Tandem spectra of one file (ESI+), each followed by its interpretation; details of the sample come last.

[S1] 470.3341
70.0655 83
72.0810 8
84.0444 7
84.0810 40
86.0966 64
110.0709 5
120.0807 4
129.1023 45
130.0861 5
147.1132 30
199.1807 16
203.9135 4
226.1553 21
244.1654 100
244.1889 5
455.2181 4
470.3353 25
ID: C23H44N5O5+; most likely C23H43N5O5 as [M+H]+. No structure assigned. Likely class: Polypeptides. (p = 0.99). tR 2.5 min.
Fragment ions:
470.3353: precursor
244.1654: C11H22N3O3+
226.1553: C11H20N3O2+
199.1807: C11H23N2O+
147.1132: C6H15N2O2+
130.0861: C6H12NO2+
129.1023: C6H13N2O+
120.0807: C8H10N+
110.0709: C5H8N3+
86.0966: C5H12N+
84.0810: C5H10N+
84.0444: C4H6NO+
72.0810: C4H10N+
70.0655: C4H8N+

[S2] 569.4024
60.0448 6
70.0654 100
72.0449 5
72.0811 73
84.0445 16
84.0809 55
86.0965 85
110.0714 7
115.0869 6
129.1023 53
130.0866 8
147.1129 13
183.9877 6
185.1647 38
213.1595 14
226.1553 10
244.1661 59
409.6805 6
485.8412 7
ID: C28H53N6O6+; most likely C28H52N6O6 as [M+H]+. No structure assigned. Likely class: Polypeptides. (p = 0.99). tR 2.5 min.
Fragment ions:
244.1661: C11H22N3O3+
226.1553: C11H20N3O2+
213.1595: C11H21N2O2+
185.1647: C10H21N2O+
147.1129: C6H15N2O2+
130.0866: C6H12NO2+
129.1023: C6H13N2O+
115.0869: C5H11N2O+
110.0714: C5H8N3+
86.0965: C5H12N+
84.0809: C5H10N+
84.0445: C4H6NO+
72.0811: C4H10N+
72.0449: C3H6NO+
70.0654: C4H8N+
60.0448: C2H6NO+

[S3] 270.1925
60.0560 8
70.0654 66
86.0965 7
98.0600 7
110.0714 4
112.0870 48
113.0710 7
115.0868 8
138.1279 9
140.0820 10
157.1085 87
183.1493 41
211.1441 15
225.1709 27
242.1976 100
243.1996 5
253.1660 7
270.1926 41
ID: Ion formula probably C12H24N5O2+. Likely class: Carboxylic acids and derivatives. (p = 0.83). tR 2.0 min.
Fragment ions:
270.1926: precursor
253.1660: C12H21N4O2+ loss of NH3
242.1976: C11H24N5O+ loss of CO
225.1709: C11H21N4O+ loss of CH3NO
211.1441: C11H19N2O2+ loss of CH5N3
183.1493: C10H19N2O+ loss of C2H5N3O
157.1085: C6H13N4O+
140.0820: C6H10N3O+
138.1279: C9H16N+
115.0868: C5H11N2O+
113.0710: C5H9N2O+
112.0870: C5H10N3+
110.0714: C5H8N3+
98.0600: C5H8NO+
86.0965: C5H12N+
70.0654: C4H8N+

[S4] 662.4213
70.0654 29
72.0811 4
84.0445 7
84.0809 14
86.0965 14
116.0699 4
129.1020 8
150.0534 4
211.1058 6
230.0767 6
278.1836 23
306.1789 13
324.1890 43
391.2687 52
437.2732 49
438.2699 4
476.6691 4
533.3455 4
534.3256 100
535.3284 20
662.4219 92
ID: C31H57N7NaO7+; most likely C31H57N7O7 as [M+Na]+. No structure assigned. Another ion of the same compound would help confirm this. (p = 0.93). tR 2.6 min.
Fragment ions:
662.4219: precursor
534.3256: C25H45N5NaO6+
306.1789: C14H25N3NaO3+
278.1836: C13H25N3NaO2+
211.1058: C8H16N2NaO3+
150.0534: C6H9NNaO2+
129.1020: C6H13N2O+
116.0699: C5H10NO2+
86.0965: C5H12N+
84.0809: C5H10N+
84.0445: C4H6NO+
72.0811: C4H10N+
70.0654: C4H8N+

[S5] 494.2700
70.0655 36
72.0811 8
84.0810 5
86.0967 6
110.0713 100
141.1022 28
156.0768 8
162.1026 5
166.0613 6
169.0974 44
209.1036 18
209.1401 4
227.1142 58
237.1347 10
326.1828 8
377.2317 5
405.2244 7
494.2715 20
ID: C22H36N7O6+; most likely C22H35N7O6 as [M+H]+. No structure assigned. Likely class: Polypeptides. (p = 0.98). tR 2.4 min.
Fragment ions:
494.2715: precursor
405.2244: C19H29N6O4+ loss of C3H7NO2
326.1828: C14H24N5O4+
237.1347: C11H17N4O2+
227.1142: C9H15N4O3+
209.1401: C10H17N4O+
209.1036: C9H13N4O2+
169.0974: C8H13N2O2+
166.0613: C7H8N3O2+
162.1026: C9H12N3+
156.0768: C6H10N3O2+
141.1022: C7H13N2O+
110.0713: C5H8N3+
86.0967: C5H12N+
84.0810: C5H10N+
72.0811: C4H10N+
70.0655: C4H8N+

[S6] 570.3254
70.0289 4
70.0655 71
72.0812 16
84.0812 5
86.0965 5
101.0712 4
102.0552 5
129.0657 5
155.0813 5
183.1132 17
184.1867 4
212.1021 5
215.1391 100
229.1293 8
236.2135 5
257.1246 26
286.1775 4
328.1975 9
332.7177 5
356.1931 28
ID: C25H44N7O8+; most likely C25H43N7O8 as [M+H]+. No structure assigned. Likely class: Polypeptides. (p = 0.91). tR 2.2 min.
Structure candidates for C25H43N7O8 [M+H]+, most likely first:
0.07 CC(N)C(=O)NCC(=O)NCC(=O)NC(C)C(=O)NC(C(=O)N1CCCC1C(=O)NC(C(=O)O)C(C)C)C(C)C (in silico)
0.03 CC(NC(=O)CN)C(=O)NCC(=O)NC(C)C(=O)NC(C(=O)N1CCCC1C(=O)NC(C(=O)O)C(C)C)C(C)C (in silico)
0.90 other
Fragment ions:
356.1931: C15H26N5O5+
286.1775: C14H20N7+
257.1246: C10H17N4O4+
229.1293: C9H17N4O3+
215.1391: C10H19N2O3+
183.1132: C9H15N2O2+
155.0813: C7H11N2O2+
129.0657: C5H9N2O2+
102.0552: C4H8NO2+
101.0712: C4H9N2O+
86.0965: C5H12N+
84.0812: C5H10N+
72.0812: C4H10N+
70.0655: C4H8N+
70.0289: C3H4NO+

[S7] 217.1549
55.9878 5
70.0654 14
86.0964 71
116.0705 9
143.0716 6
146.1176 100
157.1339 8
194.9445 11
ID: C10H21N2O3+; most likely C10H20N2O3 as [M+H]+. No structure assigned. Likely class: Carboxylic acids and derivatives. (p = 0.97). tR 2.1 min.
Fragment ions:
157.1339: C8H17N2O+ loss of C2H4O2
146.1176: C7H16NO2+ loss of C3H5NO
116.0705: C5H10NO2+
86.0964: C5H12N+
70.0654: C4H8N+

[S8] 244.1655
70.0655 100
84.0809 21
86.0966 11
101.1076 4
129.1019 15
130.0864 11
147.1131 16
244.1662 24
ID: Ion formula C11H22N3O3+; adduct and structure open. Likely class: Carboxylic acids and derivatives. (p = 1.00). tR 2.6 min.
Fragment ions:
244.1662: precursor
147.1131: C6H15N2O2+ loss of C5H7NO
130.0864: C6H12NO2+
129.1019: C6H13N2O+
101.1076: C5H13N2+
86.0966: C5H12N+
84.0809: C5H10N+
70.0655: C4H8N+

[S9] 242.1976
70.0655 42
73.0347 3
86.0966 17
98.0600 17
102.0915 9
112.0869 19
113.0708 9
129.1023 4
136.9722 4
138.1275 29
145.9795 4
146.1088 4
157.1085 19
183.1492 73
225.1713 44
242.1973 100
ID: Ion formula C11H24N5O+; adduct and structure open. Likely class: Carboxylic acids and derivatives. (p = 0.95). tR 2.0 min.
Fragment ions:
242.1973: precursor
225.1713: C11H21N4O+ loss of NH3
183.1492: C10H19N2O+ loss of CH5N3
157.1085: C6H13N4O+ loss of C5H11N
138.1275: C9H16N+
129.1023: C6H13N2O+
113.0708: C5H9N2O+
112.0869: C5H10N3+
102.0915: C5H12NO+
98.0600: C5H8NO+
86.0966: C5H12N+
70.0655: C4H8N+

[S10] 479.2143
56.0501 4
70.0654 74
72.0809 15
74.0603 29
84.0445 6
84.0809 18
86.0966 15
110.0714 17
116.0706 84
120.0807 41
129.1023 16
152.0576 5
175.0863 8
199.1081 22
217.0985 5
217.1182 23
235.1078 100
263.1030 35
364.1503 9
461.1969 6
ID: C22H31N4O8+; most likely C22H30N4O8 as [M+H]+. No structure assigned. Likely class: Polypeptides. (p = 0.96). tR 2.4 min.
Structure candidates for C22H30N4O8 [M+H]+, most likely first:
0.20 CC(O)C(NC(=O)C(Cc1ccccc1)NC(=O)C(N)CC(=O)O)C(=O)N1CCCC1C(=O)O (in silico)
0.80 other
Fragment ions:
364.1503: C17H22N3O6+
263.1030: C13H15N2O4+
235.1078: C12H15N2O3+
217.1182: C9H17N2O4+
199.1081: C9H15N2O3+
175.0863: C10H11N2O+
129.1023: C6H13N2O+
120.0807: C8H10N+
116.0706: C5H10NO2+
110.0714: C5H8N3+
86.0966: C5H12N+
84.0809: C5H10N+
84.0445: C4H6NO+
74.0603: C3H8NO+
72.0809: C4H10N+
70.0654: C4H8N+
56.0501: C3H6N+

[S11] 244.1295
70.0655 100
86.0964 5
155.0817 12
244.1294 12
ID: C10H18N3O4+; most likely C10H17N3O4 as [M+H]+. No structure assigned. Likely class: Carboxylic acids and derivatives. (p = 0.99). tR 2.6 min.
Structure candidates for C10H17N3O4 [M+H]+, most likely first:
0.46 Pro-Gly-Ala, CC(NC(=O)CNC(=O)C1CCCN1)C(=O)O
0.54 other
Fragment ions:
244.1294: precursor
155.0817: C7H11N2O2+ loss of C3H7NO2
86.0964: C5H12N+
70.0655: C4H8N+

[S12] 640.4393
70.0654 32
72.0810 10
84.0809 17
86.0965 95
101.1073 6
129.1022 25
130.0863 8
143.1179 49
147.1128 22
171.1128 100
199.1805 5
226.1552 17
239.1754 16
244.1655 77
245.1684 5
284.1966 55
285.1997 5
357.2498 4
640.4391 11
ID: C31H58N7O7+; most likely C31H57N7O7 as [M+H]+. No structure assigned. (p = 0.99). tR 2.6 min.
Fragment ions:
640.4391: precursor
357.2498: C17H33N4O4+
284.1966: C14H26N3O3+
244.1655: C11H22N3O3+
239.1754: C13H23N2O2+
226.1552: C11H20N3O2+
199.1805: C11H23N2O+
171.1128: C8H15N2O2+
147.1128: C6H15N2O2+
143.1179: C7H15N2O+
130.0863: C6H12NO2+
129.1022: C6H13N2O+
101.1073: C5H13N2+
86.0965: C5H12N+
84.0809: C5H10N+
72.0810: C4H10N+
70.0654: C4H8N+

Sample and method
Sample origin: Mus musculus
MS platform: Q Exactive
Preparation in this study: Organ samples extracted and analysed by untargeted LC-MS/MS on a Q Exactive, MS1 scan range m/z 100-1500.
Sex: female
Data set: ABX 3D Mouse Plates 22-28
Tags: 3DMouse
MassIVE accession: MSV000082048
